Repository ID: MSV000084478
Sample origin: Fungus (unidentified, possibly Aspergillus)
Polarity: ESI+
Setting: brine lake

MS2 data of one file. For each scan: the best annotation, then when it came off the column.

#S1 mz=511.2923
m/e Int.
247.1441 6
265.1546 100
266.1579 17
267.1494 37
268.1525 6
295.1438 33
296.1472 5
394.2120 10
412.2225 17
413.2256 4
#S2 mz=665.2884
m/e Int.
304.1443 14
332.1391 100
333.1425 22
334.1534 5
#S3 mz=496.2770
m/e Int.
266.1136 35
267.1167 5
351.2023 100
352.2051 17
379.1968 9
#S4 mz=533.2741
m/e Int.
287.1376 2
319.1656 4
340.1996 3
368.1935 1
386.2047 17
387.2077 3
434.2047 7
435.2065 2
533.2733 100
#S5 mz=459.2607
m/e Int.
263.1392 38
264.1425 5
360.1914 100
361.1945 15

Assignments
S1 (511.2923): C28H39N4O5+; most likely C28H38N4O5 as [M+H]+. No structure assigned. Confidence 0.99. tR 3.9 min.
Possible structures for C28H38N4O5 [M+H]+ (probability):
- CC(C)C(N)C(=O)NC(Cc1ccccc1)C(=O)NC(Cc1ccccc1)C(=O)NC(C(=O)O)C(C)C (in silico): 22%
- not listed: 78%
S2 (665.2884): Ion formula C40H37N6O4+; adduct and structure open. Likely class: Indoles and derivatives. tR 5.1 min.
S3 (496.2770): C23H38N5O7+; most likely C23H37N5O7 as [M+H]+. No structure assigned. tR 2.4 min.
Possible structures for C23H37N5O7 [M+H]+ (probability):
- CCC(C)C(NC(=O)C1CCCN1C(=O)CNC(=O)C1CCC(=O)N1)C(=O)NC(C(=O)O)C(C)C (in silico): 15%
- CC(C)CC(NC(=O)C1CCCN1C(=O)CNC(=O)C1CCC(=O)N1)C(=O)NC(C(=O)O)C(C)C (in silico): 4%
- not listed: 81%
S4 (533.2741): C28H38N4NaO5+; most likely C28H38N4O5 as [M+Na]+. No structure assigned. Likely class: Polypeptides. This ion alone may not settle the call. Confidence 0.92. tR 4.0 min.
S5 (459.2607): C24H35N4O5+; most likely C24H34N4O5 as [M+H]+. No structure assigned. Likely class: Polypeptides. Confidence 0.93. tR 2.3 min.
Possible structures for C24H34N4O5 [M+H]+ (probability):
- CC(C)C(N)C(=O)N1CCCC1C(=O)N1CCCC1C(=O)NC(Cc1ccccc1)C(=O)O (in silico): 23%
- not listed: 77%
